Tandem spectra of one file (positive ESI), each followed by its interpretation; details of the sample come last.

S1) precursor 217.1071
30-100% at m/z 217.107 [C10H17O5+ (precursor)],173.081 [C8H13O4+],155.070 [C8H11O3+],111.117 [C8H15+],111.044 [C6H7O2+],69.070 [C5H9+].
10-30% at m/z 129.055 [C6H9O3+],89.060 [C4H9O2+],199.097 [C10H15O4+].
0-10% at m/z 101.060 [C5H9O2+].
Best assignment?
Tentative composition C10H17O5+. It comes off at 16.2 min.

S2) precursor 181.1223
30-100% at m/z 181.122 [C11H17O2+ (precursor)],123.081 [C8H11O+].
10-30% at m/z 163.148,121.101 [C9H13+],135.117 [C10H15+],163.112 [C11H15O+],107.086 [C8H11+].
0-10% at m/z 93.070 [C7H9+],95.086 [C7H11+],123.117 [C9H15+].
Annotation?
The ion is C11H17O2+. It comes off at 16.1 min.

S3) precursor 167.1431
30-100% at m/z 121.101 [C9H13+],107.086 [C8H11+],167.143 [C11H19O+ (precursor)],149.133 [C11H17+],149.096,111.021,139.076,93.070 [C7H9+],105.034,109.065 [C7H9O+].
Best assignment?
The ion is C11H19O+. It comes off at 16.3 min.

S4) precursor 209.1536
30-100% at m/z 209.154 [C13H21O2+ (precursor)].
10-30% at m/z 135.117 [C10H15+],191.179,191.143 [C13H19O+],149.133 [C11H17+],107.086 [C8H11+],95.086 [C7H11+],153.091 [C9H13O2+],163.148 [C12H19+],121.101 [C9H13+].
Best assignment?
The ion is C13H21O2+. It comes off at 16.0 min.

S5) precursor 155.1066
30-100% at m/z 109.101 [C8H13+],95.086 [C7H11+],137.096 [C9H13O+],81.070 [C6H9+],67.054 [C5H7+].
10-30% at m/z 155.107 [C9H15O2+ (precursor)],119.086 [C9H11+],137.133,93.070 [C7H9+],131.974.
Identity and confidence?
The ion is C9H15O2+. It comes off at 16.1 min.

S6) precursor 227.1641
30-100% at m/z 149.132 [C11H17+],135.117 [C10H15+],153.127 [C10H17O+],69.070 [C5H9+],107.086 [C8H11+],209.154 [C13H21O2+],83.086 [C6H11+],109.101 [C8H13+],81.070 [C6H9+],97.101 [C7H13+].
Annotation?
Ion C13H23O3+, likely [M+H]+ of C13H22O3; structure open. It comes off at 16.3 min.

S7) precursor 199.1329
30-100% at m/z 111.117 [C8H15+],69.070 [C5H9+].
10-30% at m/z 83.086 [C6H11+],163.148,55.055 [C4H7+],97.101 [C7H13+],123.081 [C8H11O+],121.101 [C9H13+].
0-10% at m/z 181.122 [C11H17O2+],181.159.
Best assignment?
The ion is C11H19O3+. It comes off at 16.3 min.

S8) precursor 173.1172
30-100% at m/z 109.101 [C8H13+],95.086 [C7H11+],67.054 [C5H7+],149.961,167.972,113.060 [C6H9O2+],155.107 [C9H15O2+],155.070.
10-30% at m/z 137.096 [C9H13O+],95.049 [C6H7O+].
Identity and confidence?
The ion is C9H17O3+. It comes off at 16.1 min.

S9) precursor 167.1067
30-100% at m/z 167.107 [C10H15O2+ (precursor)].
10-30% at m/z 121.101 [C9H13+],107.086 [C8H11+],149.096 [C10H13O+],149.133,139.075 [C8H11O2+],111.021,93.070 [C7H9+].
0-10% at m/z 105.034 [C7H5O+],97.028 [C5H5O2+].
Annotation?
The ion is C10H15O2+. May be an in-source fragment. It comes off at 16.3 min.

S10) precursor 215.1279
30-100% at m/z 127.112 [C8H15O+].
10-30% at m/z 215.126 [C11H19O4+ (precursor)],109.101 [C8H13+],123.080 [C8H11O+].
0-10% at m/z 95.086 [C7H11+],71.049 [C4H7O+],97.065 [C6H9O+],173.118 [C9H17O3+],57.070 [C4H9+],101.060 [C5H9O2+].
Which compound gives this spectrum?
Ion C11H19O4+, likely [M+H]+ of C11H18O4; structure open. It comes off at 16.3 min.

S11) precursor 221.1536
30-100% at m/z 193.159 [C13H21O+],221.154 [C14H21O2+ (precursor)],161.096 [C11H13O+],165.091 [C10H13O2+],137.096 [C9H13O+],175.148 [C13H19+],111.081 [C7H11O+],109.101 [C8H13+],57.070 [C4H9+].
10-30% at m/z 153.091 [C9H13O2+].
Best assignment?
Ion C14H21O2+, likely [M+H]+ of C14H20O2; structure open. It comes off at 16.2 min.
Structure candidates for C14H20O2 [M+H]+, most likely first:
2,6-Di-tert-butyl-1,4-benzoquinone, CC(C)(C)C1=CC(=O)C=C(C(C)(C)C)C1=O, p=0.17
3,5-Di-tert-butyl-o-benzoquinone, CC(C)(C)C1=CC(=O)C(=O)C(C(C)(C)C)=C1, p=0.07
CC(C)(C)C1=CC(=O)C(C(C)(C)C)=CC1=O, p=0.05
other, p=0.71

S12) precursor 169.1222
30-100% at m/z 107.086 [C8H11+],151.112 [C10H15O+],123.117 [C9H15+].
10-30% at m/z 109.101 [C8H13+],169.122 [C10H17O2+ (precursor)],109.065 [C7H9O+],133.101 [C10H13+],81.070 [C6H9+],93.070 [C7H9+],95.086 [C7H11+].
What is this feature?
Ion C10H17O2+, likely [M+H]+ of C10H16O2; structure open. It comes off at 16.0 min.

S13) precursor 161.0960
30-100% at m/z 161.096 [C11H13O+ (precursor)].
10-30% at m/z 133.065 [C9H9O+],101.060,129.055,87.044.
0-10% at m/z 119.086 [C9H11+],105.070 [C8H9+],133.101 [C10H13+],117.070 [C9H9+],143.086 [C11H11+].
What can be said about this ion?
The ion is C11H13O+. It comes off at 16.4 min.

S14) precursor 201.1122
30-100% at m/z 101.060 [C5H9O2+],129.055 [C6H9O3+],155.975,177.957,111.044 [C6H7O2+],95.086 [C7H11+],147.065 [C6H11O4+],57.070 [C4H9+],55.055 [C4H7+].
10-30% at m/z 81.070 [C6H9+].
What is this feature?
The ion is C10H17O4+. It comes off at 16.2 min.

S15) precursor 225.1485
30-100% at m/z 155.070 [C8H11O3+],207.175,109.101 [C8H13+],119.049 [C8H7O+],57.070 [C4H9+],225.149 [C13H21O3+ (precursor)],105.034 [C7H5O+],207.138 [C13H19O2+],149.096 [C10H13O+],105.070 [C8H9+].
Identity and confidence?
Ion C13H21O3+, likely [M+H]+ of C13H20O3; structure open. It comes off at 16.0 min.

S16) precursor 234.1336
30-100% at m/z 217.107 [C10H17O5+],173.081 [C8H13O4+].
10-30% at m/z 155.070 [C8H11O3+],219.235,111.117 [C8H15+],111.044 [C6H7O2+].
0-10% at m/z 129.055 [C6H9O3+],129.127 [C8H17O+].
Annotation?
The ion is C10H20NO5+. It comes off at 16.1 min.

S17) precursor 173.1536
30-100% at m/z 109.101 [C8H13+],95.086 [C7H11+],67.054 [C5H7+],155.070,167.972,149.962,155.107,113.060.
10-30% at m/z 137.096,117.091 [C6H13O2+].
Annotation?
Ion C10H21O2+, likely [M+H]+ of C10H20O2; structure open. It comes off at 16.2 min.

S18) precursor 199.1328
30-100% at m/z 111.117 [C8H15+],69.070 [C5H9+].
10-30% at m/z 83.086 [C6H11+],163.148,97.101 [C7H13+],121.101 [C9H13+].
0-10% at m/z 181.159,55.055 [C4H7+],181.122 [C11H17O2+],123.080 [C8H11O+].
What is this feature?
The ion is C11H19O3+. It comes off at 16.0 min.

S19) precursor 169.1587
30-100% at m/z 107.086 [C8H11+],151.112,123.117 [C9H15+],109.101 [C8H13+].
10-30% at m/z 81.070 [C6H9+],93.070,109.065,133.101,95.086 [C7H11+].
0-10% at m/z 123.081.
What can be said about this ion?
Ion C11H21O+, likely [M+H]+ of C11H20O; structure open. It comes off at 16.3 min.

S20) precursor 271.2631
30-100% at m/z 271.263 [C17H35O2+ (precursor)],229.216 [C14H29O2+].
10-30% at m/z 103.075 [C5H11O2+],117.091 [C6H13O2+],57.070 [C4H9+].
0-10% at m/z 71.086 [C5H11+],69.070 [C5H9+],97.101 [C7H13+],85.101 [C6H13+],151.817.
Best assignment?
Ion C17H35O2+, likely [M+H]+ of C17H34O2; structure open. It comes off at 16.0 min.
Structure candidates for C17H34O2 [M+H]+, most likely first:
Isopropyl myristate, CCCCCCCCCCCCCC(=O)OC(C)C, p=0.19
Propyl tetradecanoate, CCCCCCCCCCCCCC(=O)OCCC, p=0.06
other, p=0.75

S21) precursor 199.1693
30-100% at m/z 111.117 [C8H15+],69.070 [C5H9+].
10-30% at m/z 163.148 [C12H19+],83.086 [C6H11+],199.170 [C12H23O2+ (precursor)],121.101 [C9H13+],97.101 [C7H13+],181.159 [C12H21O+],181.122,55.055 [C4H7+].
Annotation?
The ion is C12H23O2+. It comes off at 16.1 min.

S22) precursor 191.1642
30-100% at m/z 59.049 [C3H7O+].
10-30% at m/z 173.096,89.060 [C4H9O2+],135.117,57.070 [C4H9+],85.101 [C6H13+],173.060,145.101,107.070 [C4H11O3+],145.065.
Annotation?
Ion C10H23O3+, likely [M+H]+ of C10H22O3; structure open. Class: Organooxygen compounds. It comes off at 16.2 min.

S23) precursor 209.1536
30-100% at m/z 209.154 [C13H21O2+ (precursor)].
10-30% at m/z 93.070 [C7H9+],191.143 [C13H19O+],191.180,153.091 [C9H13O2+],95.086 [C7H11+],149.133 [C11H17+],121.101 [C9H13+],153.127 [C10H17O+],163.148 [C12H19+].
What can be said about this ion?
The ion is C13H21O2+. It comes off at 16.4 min.

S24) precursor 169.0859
30-100% at m/z 107.086 [C8H11+],151.112,123.117.
10-30% at m/z 109.101,109.065 [C7H9O+],133.101,93.070 [C7H9+],81.070 [C6H9+],95.086 [C7H11+].
0-10% at m/z 123.080 [C8H11O+].
Best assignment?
Ion C9H13O3+, likely [M+H]+ of C9H12O3; structure open. It comes off at 16.1 min.

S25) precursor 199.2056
30-100% at m/z 111.117 [C8H15+],69.070 [C5H9+].
10-30% at m/z 83.086 [C6H11+],163.148,55.055 [C4H7+],97.101 [C7H13+],121.101.
0-10% at m/z 107.086,123.080,181.122.
Best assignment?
Ion C13H27O+, likely [M+H]+ of C13H26O; structure open. It comes off at 16.1 min.

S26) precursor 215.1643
30-100% at m/z 127.112 [C8H15O+],109.101 [C8H13+].
10-30% at m/z 123.080.
0-10% at m/z 71.049 [C4H7O+],95.086 [C7H11+],69.070 [C5H9+],147.065,57.070 [C4H9+],97.065 [C6H9O+],111.044 [C6H7O2+].
Which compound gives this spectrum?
The ion is C12H23O3+. It comes off at 16.3 min.

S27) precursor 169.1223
30-100% at m/z 107.086 [C8H11+],151.112 [C10H15O+],123.117 [C9H15+],109.101 [C8H13+].
10-30% at m/z 109.065 [C7H9O+],169.122 [C10H17O2+ (precursor)],81.070 [C6H9+],133.101 [C10H13+],93.070 [C7H9+],95.086 [C7H11+].
Annotation?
The ion is C10H17O2+. It comes off at 16.4 min.

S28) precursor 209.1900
30-100% at m/z 209.190 [C14H25O+ (precursor)],135.117 [C10H15+],191.143,153.091,191.180 [C14H23+],95.086 [C7H11+].
10-30% at m/z 149.133 [C11H17+],121.101 [C9H13+],153.128 [C10H17O+],107.086 [C8H11+].
Which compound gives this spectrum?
The ion is C14H25O+. It comes off at 16.1 min.

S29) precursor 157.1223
30-100% at m/z 69.070 [C5H9+],139.112 [C9H15O+],121.101 [C9H13+],97.101 [C7H13+],139.076,97.065 [C6H9O+],111.117 [C8H15+],93.070 [C7H9+],111.081 [C7H11O+],81.070 [C6H9+].
What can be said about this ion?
The ion is C9H17O2+. Class: Lactones. It comes off at 16.3 min.

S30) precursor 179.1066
30-100% at m/z 179.107 [C11H15O2+ (precursor)],119.086 [C9H11+],161.096 [C11H13O+].
10-30% at m/z 59.049 [C3H7O+],121.065 [C8H9O+],161.133,105.034 [C7H5O+],73.029 [C3H5O2+],161.060,95.086 [C7H11+].
Annotation?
The ion is C11H15O2+. It comes off at 16.2 min.

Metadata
Acquired on: Q Exactive HF
Run type: blank
Method: positive mode LC-MS/MS, Q Exactive HF
Study: DOM Interlab-LCMS 2021 - Lab24
MassIVE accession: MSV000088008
